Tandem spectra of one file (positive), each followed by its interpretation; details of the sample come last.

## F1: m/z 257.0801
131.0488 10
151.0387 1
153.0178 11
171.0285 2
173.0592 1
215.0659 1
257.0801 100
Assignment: Pinocembrin, C15H12O4, [M+H]+, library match (level 2). SMILES O=C1CC(c2ccccc2)Oc2cc(O)cc(O)c21. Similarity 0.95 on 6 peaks. Eluted at 7.7 min.
Annotated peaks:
  131.0488 C9H7O+
  151.0387 C8H7O3+
  153.0178 C7H5O4+
  173.0592 C11H9O2+ (loss of C4H4O2)
  257.0801 C15H13O4+ precursor

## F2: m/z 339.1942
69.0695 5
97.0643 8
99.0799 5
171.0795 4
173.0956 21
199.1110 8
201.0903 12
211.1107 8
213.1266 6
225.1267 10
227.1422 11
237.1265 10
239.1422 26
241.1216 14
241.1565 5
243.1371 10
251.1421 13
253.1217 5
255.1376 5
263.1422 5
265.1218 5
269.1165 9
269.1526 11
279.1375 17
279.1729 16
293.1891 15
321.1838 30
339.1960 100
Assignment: Ion formula C22H27O3+; adduct and structure open. Eluted at 7.7 min.
Annotated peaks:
  69.0695 C5H9+
  97.0643 C6H9O+
  99.0799 C6H11O+
  171.0795 C12H11O+
  173.0956 C12H13O+
  199.1110 C14H15O+
  201.0903 C13H13O2+
  211.1107 C15H15O+
  213.1266 C15H17O+
  225.1267 C16H17O+
  227.1422 C16H19O+
  237.1265 C17H17O+
  239.1422 C17H19O+
  241.1216 C16H17O2+ (loss of C6H10O)
  243.1371 C16H19O2+ (loss of C6H8O)
  251.1421 C18H19O+ (loss of C4H8O2)
  253.1217 C17H17O2+ (loss of C5H10O)
  255.1376 C17H19O2+ (loss of C5H8O)
  263.1422 C19H19O+ (loss of C3H8O2)
  265.1218 C18H17O2+ (loss of C4H10O)
  269.1165 C17H17O3+ (loss of C5H10)
  269.1526 C18H21O2+ (loss of C4H6O)
  279.1375 C19H19O2+ (loss of C3H8O)
  279.1729 C20H23O+ (loss of C2H4O2)
  293.1891 C21H25O+ (loss of CH2O2)
  321.1838 C22H25O2+ (loss of H2O)
  339.1960 C22H27O3+ precursor

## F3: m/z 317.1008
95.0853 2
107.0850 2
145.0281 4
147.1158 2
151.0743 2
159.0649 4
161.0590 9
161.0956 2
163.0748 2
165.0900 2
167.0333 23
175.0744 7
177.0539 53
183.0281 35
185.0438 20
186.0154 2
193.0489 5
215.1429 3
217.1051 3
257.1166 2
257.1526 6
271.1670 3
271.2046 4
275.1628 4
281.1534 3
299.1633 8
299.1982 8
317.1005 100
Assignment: Ion C17H17O6+, likely [M+H]+ of C17H16O6; structure open. Eluted at 7.8 min.
Annotated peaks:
  107.0850 C8H11+
  145.0281 C9H5O2+
  159.0649 C7H11O4+
  161.0590 C10H9O2+
  167.0333 C8H7O4+
  175.0744 C11H11O2+
  177.0539 C10H9O3+
  183.0281 C8H7O5+
  185.0438 C8H9O5+
  193.0489 C10H9O4+
  317.1005 C17H17O6+ precursor

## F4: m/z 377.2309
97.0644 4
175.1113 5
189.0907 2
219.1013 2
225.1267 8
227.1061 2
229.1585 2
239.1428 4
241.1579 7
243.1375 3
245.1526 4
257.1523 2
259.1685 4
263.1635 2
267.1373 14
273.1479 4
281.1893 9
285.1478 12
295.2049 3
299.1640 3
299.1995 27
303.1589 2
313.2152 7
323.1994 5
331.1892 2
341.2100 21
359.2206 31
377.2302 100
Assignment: Ion formula C22H33O5+; adduct and structure open. Eluted at 7.9 min.
Annotated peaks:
  97.0644 C6H9O+
  175.1113 C12H15O+
  189.0907 C12H13O2+
  219.1013 C13H15O3+
  229.1585 C16H21O+
  241.1579 C17H21O+
  243.1375 C16H19O2+
  245.1526 C16H21O2+
  257.1523 C17H21O2+
  259.1685 C17H23O2+
  263.1635 C16H23O3+
  273.1479 C17H21O3+
  281.1893 C20H25O+ (loss of C2H8O4)
  295.2049 C21H27O+ (loss of CH6O4)
  299.1640 C19H23O3+ (loss of C3H10O2)
  299.1995 C20H27O2+ (loss of C2H6O3)
  303.1589 C18H23O4+ (loss of C4H10O)
  313.2152 C21H29O2+ (loss of CH2O2 + H2O)
  323.1994 C22H27O2+ (loss of 3 H2O)
  331.1892 C20H27O4+ (loss of C2H6O)
  341.2100 C22H29O3+ (loss of 2 H2O)
  359.2206 C22H31O4+ (loss of H2O)
  377.2302 C22H33O5+ precursor

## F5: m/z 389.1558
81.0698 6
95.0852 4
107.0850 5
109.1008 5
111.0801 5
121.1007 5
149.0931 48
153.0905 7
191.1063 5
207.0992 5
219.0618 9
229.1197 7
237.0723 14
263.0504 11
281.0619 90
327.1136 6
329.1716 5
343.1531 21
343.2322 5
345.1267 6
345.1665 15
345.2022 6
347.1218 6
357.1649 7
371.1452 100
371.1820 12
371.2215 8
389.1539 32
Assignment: Ion C19H26NaO7+, likely [M+Na]+ of C19H26O7; structure open. Eluted at 8.0 min.
Annotated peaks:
  81.0698 C6H9+
  95.0852 C7H11+
  107.0850 C8H11+
  109.1008 C8H13+
  111.0801 C7H11O+
  121.1007 C9H13+
  149.0931 C8H14NaO+
  153.0905 C9H13O2+
  191.1063 C12H15O2+
  207.0992 C10H16NaO3+
  219.0618 C10H12NaO4+
  229.1197 C13H18NaO2+
  237.0723 C10H14NaO5+
  281.0619 C11H14NaO7+
  345.1665 C18H26NaO5+ (loss of CO2)
  371.1452 C19H24NaO6+ (loss of H2O)
  389.1539 C19H26NaO7+ precursor

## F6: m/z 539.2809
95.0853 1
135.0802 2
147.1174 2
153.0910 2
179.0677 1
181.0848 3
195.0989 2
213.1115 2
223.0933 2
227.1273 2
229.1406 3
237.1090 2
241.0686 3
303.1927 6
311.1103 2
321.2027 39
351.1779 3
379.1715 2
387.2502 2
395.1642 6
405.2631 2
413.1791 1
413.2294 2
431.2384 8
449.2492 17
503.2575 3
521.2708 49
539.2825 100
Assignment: Ion C26H44NaO10+, likely [M+Na]+ of C26H44O10; structure open. Eluted at 8.0 min.
Annotated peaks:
  181.0848 C10H13O3+
  229.1406 C10H22NaO4+
  237.1090 C11H18NaO4+
  303.1927 C17H28NaO3+
  321.2027 C17H30NaO4+
  351.1779 C19H27O6+
  379.1715 C18H28NaO7+
  431.2384 C23H36NaO6+
  449.2492 C23H38NaO7+ (loss of C3H6O3)
  521.2708 C26H42NaO9+ (loss of H2O)
  539.2825 C26H44NaO10+ precursor

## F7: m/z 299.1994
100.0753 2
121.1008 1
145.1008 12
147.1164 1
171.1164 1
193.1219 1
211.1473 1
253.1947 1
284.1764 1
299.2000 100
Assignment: Ion formula C20H27O2+; adduct and structure open. Eluted at 8.2 min.
Annotated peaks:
  121.1008 C9H13+
  145.1008 C11H13+
  147.1164 C11H15+
  171.1164 C13H15+
  193.1219 C12H17O2+
  211.1473 C16H19+ (loss of C4H8O2)
  253.1947 C19H25+ (loss of CH2O2)
  299.2000 C20H27O2+ precursor

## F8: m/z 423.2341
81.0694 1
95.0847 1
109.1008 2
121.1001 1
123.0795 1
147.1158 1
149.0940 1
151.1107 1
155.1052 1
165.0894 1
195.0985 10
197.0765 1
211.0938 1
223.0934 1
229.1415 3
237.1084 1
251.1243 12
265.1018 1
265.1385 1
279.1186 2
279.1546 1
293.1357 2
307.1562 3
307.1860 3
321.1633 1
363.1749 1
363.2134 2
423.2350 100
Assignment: Ion C21H36NaO7+, likely [M+Na]+ of C21H36O7; structure open. Eluted at 8.2 min.
Annotated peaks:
  81.0694 C6H9+
  95.0847 C7H11+
  109.1008 C8H13+
  121.1001 C9H13+
  123.0795 C8H11O+
  147.1158 C11H15+
  149.0940 C8H14NaO+
  151.1107 C10H15O+
  155.1052 C9H15O2+
  165.0894 C10H13O2+
  195.0985 C9H16NaO3+
  211.0938 C9H16NaO4+
  223.0934 C10H16NaO4+
  237.1084 C11H18NaO4+
  251.1243 C12H20NaO4+
  279.1186 C13H20NaO5+
  279.1546 C14H24NaO4+
  293.1357 C14H22NaO5+
  307.1860 C16H28NaO4+
  363.2134 C19H32NaO5+ (loss of C2H4O2)
  423.2350 C21H36NaO7+ precursor

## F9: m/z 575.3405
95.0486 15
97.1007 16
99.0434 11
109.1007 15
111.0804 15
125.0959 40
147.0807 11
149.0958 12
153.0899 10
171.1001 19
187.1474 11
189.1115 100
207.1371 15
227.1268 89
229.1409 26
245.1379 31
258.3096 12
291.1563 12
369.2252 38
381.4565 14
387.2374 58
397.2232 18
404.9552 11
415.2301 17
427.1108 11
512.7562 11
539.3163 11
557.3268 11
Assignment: Ion C29H51O11+, likely [M+H]+ of C29H50O11; structure open. Eluted at 8.4 min.
Annotated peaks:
  95.0486 C6H7O+
  97.1007 C7H13+
  99.0434 C5H7O2+
  109.1007 C8H13+
  111.0804 C7H11O+
  125.0959 C8H13O+
  147.0807 C10H11O+
  149.0958 C10H13O+
  153.0899 C9H13O2+
  171.1001 C9H15O3+
  187.1474 C14H19+
  189.1115 C9H17O4+
  207.1371 C13H19O2+
  227.1268 C12H19O4+
  245.1379 C12H21O5+
  369.2252 C20H33O6+
  387.2374 C20H35O7+
  415.2301 C21H35O8+

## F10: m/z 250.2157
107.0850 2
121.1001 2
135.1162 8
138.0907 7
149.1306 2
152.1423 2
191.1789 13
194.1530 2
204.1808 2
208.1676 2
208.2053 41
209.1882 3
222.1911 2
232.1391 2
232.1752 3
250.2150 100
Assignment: Ion formula C16H28NO+; adduct and structure open. Eluted at 8.4 min.
Annotated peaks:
  107.0850 C8H11+
  121.1001 C9H13+
  135.1162 C10H15+
  138.0907 C8H12NO+
  191.1789 C14H23+ (loss of C2H5NO)
  208.2053 C14H26N+ (loss of C2H2O)
  209.1882 C14H25O+ (loss of C2H3N)
  250.2150 C16H28NO+ precursor

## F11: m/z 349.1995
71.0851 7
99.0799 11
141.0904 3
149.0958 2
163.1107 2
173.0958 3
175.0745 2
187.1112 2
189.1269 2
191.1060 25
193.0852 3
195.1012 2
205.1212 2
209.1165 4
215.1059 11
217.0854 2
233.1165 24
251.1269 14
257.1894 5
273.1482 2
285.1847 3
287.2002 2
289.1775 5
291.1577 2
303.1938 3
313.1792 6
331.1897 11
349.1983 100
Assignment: Ion formula C20H29O5+; adduct and structure open. Eluted at 8.4 min.
Annotated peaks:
  71.0851 C5H11+
  99.0799 C6H11O+
  141.0904 C8H13O2+
  149.0958 C10H13O+
  163.1107 C11H15O+
  173.0958 C12H13O+
  175.0745 C11H11O2+
  187.1112 C13H15O+
  189.1269 C13H17O+
  191.1060 C12H15O2+
  193.0852 C11H13O3+
  195.1012 C11H15O3+
  205.1212 C13H17O2+
  209.1165 C12H17O3+
  215.1059 C14H15O2+
  217.0854 C13H13O3+
  233.1165 C14H17O3+
  251.1269 C14H19O4+ (loss of C6H10O)
  257.1894 C18H25O+ (loss of C2H4O4)
  273.1482 C17H21O3+ (loss of C3H8O2)
  285.1847 C19H25O2+ (loss of CH2O2 + H2O)
  287.2002 C19H27O2+ (loss of CH2O3)
  291.1577 C17H23O4+ (loss of C3H6O)
  303.1938 C19H27O3+ (loss of CH2O2)
  313.1792 C20H25O3+ (loss of 2 H2O)
  331.1897 C20H27O4+ (loss of H2O)
  349.1983 C20H29O5+ precursor

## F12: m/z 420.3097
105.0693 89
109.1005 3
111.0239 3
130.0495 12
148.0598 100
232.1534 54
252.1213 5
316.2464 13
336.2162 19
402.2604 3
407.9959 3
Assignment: Ion C25H42NO4+, likely [M+H]+ of C25H41NO4; structure open. Eluted at 8.7 min.
Annotated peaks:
  105.0693 C8H9+
  130.0495 C5H8NO3+
  148.0598 C5H10NO4+
  232.1534 C11H22NO4+
  252.1213 C13H18NO4+
  316.2464 C17H34NO4+
  336.2162 C19H30NO4+ (loss of C6H12)

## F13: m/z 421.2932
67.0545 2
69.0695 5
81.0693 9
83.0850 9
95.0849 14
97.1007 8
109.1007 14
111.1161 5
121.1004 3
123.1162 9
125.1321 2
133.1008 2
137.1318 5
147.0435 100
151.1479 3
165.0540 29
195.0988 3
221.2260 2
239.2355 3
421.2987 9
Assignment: Ion formula C25H41O5+; adduct and structure open. Eluted at 8.8 min.
Annotated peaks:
  69.0695 C5H9+
  81.0693 C6H9+
  83.0850 C6H11+
  95.0849 C7H11+
  97.1007 C7H13+
  109.1007 C8H13+
  111.1161 C8H15+
  123.1162 C9H15+
  137.1318 C10H17+
  147.0435 C9H7O2+
  165.0540 C9H9O3+

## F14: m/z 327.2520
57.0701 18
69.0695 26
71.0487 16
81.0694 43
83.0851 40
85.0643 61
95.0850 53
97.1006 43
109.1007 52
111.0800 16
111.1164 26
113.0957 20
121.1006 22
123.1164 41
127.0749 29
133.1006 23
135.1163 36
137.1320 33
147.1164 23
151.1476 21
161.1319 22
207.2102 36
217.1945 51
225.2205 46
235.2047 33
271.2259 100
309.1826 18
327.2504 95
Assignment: Ion formula C19H35O4+; adduct and structure open. Eluted at 8.9 min.
Annotated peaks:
  57.0701 C4H9+
  69.0695 C5H9+
  71.0487 C4H7O+
  81.0694 C6H9+
  83.0851 C6H11+
  85.0643 C5H9O+
  95.0850 C7H11+
  97.1006 C7H13+
  109.1007 C8H13+
  111.0800 C7H11O+
  111.1164 C8H15+
  113.0957 C7H13O+
  121.1006 C9H13+
  123.1164 C9H15+
  127.0749 C7H11O2+
  133.1006 C10H13+
  135.1163 C10H15+
  137.1320 C10H17+
  147.1164 C11H15+
  151.1476 C11H19+
  161.1319 C12H17+
  207.2102 C15H27+
  217.1945 C16H25+
  225.2205 C15H29O+
  235.2047 C16H27O+ (loss of C3H8O3)
  271.2259 C16H31O3+ (loss of C3H4O)
  327.2504 C19H35O4+ precursor

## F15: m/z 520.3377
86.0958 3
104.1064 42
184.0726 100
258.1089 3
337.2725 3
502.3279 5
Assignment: Level 3: LPC 18:2 | C26H50NO7P | [M+H]+. The chain is known only by its carbons and double bonds. Eluted at 9.1 min.
Annotated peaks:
  104.1064 C5H14NO+
  184.0726 C5H15NO4P+
  502.3279 C26H49NO6P+ (loss of H2O)

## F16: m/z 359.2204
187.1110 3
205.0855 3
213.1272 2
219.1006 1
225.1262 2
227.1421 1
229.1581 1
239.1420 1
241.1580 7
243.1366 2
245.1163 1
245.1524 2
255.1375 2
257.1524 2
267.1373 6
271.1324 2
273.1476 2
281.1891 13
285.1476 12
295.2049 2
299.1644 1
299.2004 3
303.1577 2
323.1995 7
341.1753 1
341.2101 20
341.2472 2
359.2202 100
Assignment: Ion formula C22H31O4+; adduct and structure open. Eluted at 9.1 min.
Annotated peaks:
  187.1110 C13H15O+
  205.0855 C12H13O3+
  213.1272 C15H17O+
  219.1006 C13H15O3+
  225.1262 C16H17O+
  227.1421 C16H19O+
  229.1581 C16H21O+
  239.1420 C17H19O+
  241.1580 C17H21O+
  243.1366 C16H19O2+
  245.1163 C15H17O3+
  245.1524 C16H21O2+
  255.1375 C17H19O2+
  257.1524 C17H21O2+
  271.1324 C17H19O3+ (loss of C5H12O)
  273.1476 C17H21O3+ (loss of C5H10O)
  281.1891 C20H25O+ (loss of C2H6O3)
  285.1476 C18H21O3+ (loss of C4H10O)
  295.2049 C21H27O+ (loss of CH2O2 + H2O)
  303.1577 C18H23O4+ (loss of C4H8)
  323.1995 C22H27O2+ (loss of 2 H2O)
  341.2101 C22H29O3+ (loss of H2O)
  359.2202 C22H31O4+ precursor

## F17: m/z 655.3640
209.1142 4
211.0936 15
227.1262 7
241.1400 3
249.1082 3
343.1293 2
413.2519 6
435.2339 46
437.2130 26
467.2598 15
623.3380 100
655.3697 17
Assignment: Ion C32H56NaO12+, likely [M+Na]+ of C32H56O12; structure open. Eluted at 9.2 min.
Annotated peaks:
  209.1142 C10H18NaO3+
  211.0936 C9H16NaO4+
  227.1262 C12H19O4+
  413.2519 C22H37O7+
  435.2339 C22H36NaO7+
  437.2130 C21H34NaO8+
  467.2598 C23H40NaO8+
  623.3380 C31H52NaO11+ (loss of CH4O)
  655.3697 C32H56NaO12+ precursor

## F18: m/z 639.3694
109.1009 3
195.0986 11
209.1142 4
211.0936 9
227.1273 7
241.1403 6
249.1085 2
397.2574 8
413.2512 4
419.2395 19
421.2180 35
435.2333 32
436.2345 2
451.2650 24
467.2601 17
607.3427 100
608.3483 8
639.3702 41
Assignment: Ion C32H56NaO11+, likely [M+Na]+ of C32H56O11; structure open. Eluted at 9.7 min.
Annotated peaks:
  195.0986 C9H16NaO3+
  211.0936 C9H16NaO4+
  227.1273 C12H19O4+
  241.1403 C11H22NaO4+
  397.2574 C22H37O6+
  419.2395 C22H36NaO6+
  421.2180 C21H34NaO7+
  435.2333 C22H36NaO7+
  451.2650 C23H40NaO7+
  467.2601 C23H40NaO8+
  607.3427 C31H52NaO10+ (loss of CH4O)
  639.3702 C32H56NaO11+ precursor

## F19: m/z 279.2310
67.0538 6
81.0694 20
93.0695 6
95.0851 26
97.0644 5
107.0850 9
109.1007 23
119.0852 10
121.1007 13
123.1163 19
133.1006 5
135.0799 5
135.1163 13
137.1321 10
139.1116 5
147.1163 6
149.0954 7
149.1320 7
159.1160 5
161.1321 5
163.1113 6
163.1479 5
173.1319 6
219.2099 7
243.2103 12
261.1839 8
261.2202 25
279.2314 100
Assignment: Ion formula C18H31O2+; adduct and structure open. Eluted at 9.7 min.
Annotated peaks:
  67.0538 C5H7+
  81.0694 C6H9+
  93.0695 C7H9+
  95.0851 C7H11+
  97.0644 C6H9O+
  107.0850 C8H11+
  109.1007 C8H13+
  119.0852 C9H11+
  121.1007 C9H13+
  123.1163 C9H15+
  133.1006 C10H13+
  135.0799 C9H11O+
  135.1163 C10H15+
  137.1321 C10H17+
  139.1116 C9H15O+
  147.1163 C11H15+
  149.0954 C10H13O+
  149.1320 C11H17+
  161.1321 C12H17+
  163.1113 C11H15O+
  163.1479 C12H19+
  219.2099 C16H27+ (loss of C2H4O2)
  243.2103 C18H27+ (loss of 2 H2O)
  261.2202 C18H29O+ (loss of H2O)
  279.2314 C18H31O2+ precursor

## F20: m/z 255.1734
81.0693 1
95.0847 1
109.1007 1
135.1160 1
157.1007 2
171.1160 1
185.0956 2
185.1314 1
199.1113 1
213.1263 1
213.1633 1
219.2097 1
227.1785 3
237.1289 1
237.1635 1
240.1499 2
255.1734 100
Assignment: Ion formula C18H23O+; adduct and structure open. Eluted at 9.7 min.
Annotated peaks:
  81.0693 C6H9+
  95.0847 C7H11+
  109.1007 C8H13+
  135.1160 C10H15+
  157.1007 C12H13+ (loss of C6H10O)
  171.1160 C13H15+ (loss of C5H8O)
  185.0956 C13H13O+ (loss of C5H10)
  185.1314 C14H17+ (loss of C4H6O)
  199.1113 C14H15O+ (loss of C4H8)
  213.1263 C15H17O+ (loss of C3H6)
  213.1633 C16H21+ (loss of C2H2O)
  227.1785 C17H23+ (loss of CO)
  237.1635 C18H21+ (loss of H2O)
  240.1499 C17H20O+•
  255.1734 C18H23O+ precursor

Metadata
Source given for the study: environmental samples
Mass spectrometer: LTQ Orbitrap Elite
Study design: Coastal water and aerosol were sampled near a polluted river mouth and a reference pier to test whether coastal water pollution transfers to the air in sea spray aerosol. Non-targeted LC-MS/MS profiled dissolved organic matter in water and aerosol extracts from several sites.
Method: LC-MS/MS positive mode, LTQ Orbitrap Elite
Material: aerosol
Latitude and longitude as deposited: 32.58 N, 117.13 W
Setting: coastal air
Site: Imperial Beach
Data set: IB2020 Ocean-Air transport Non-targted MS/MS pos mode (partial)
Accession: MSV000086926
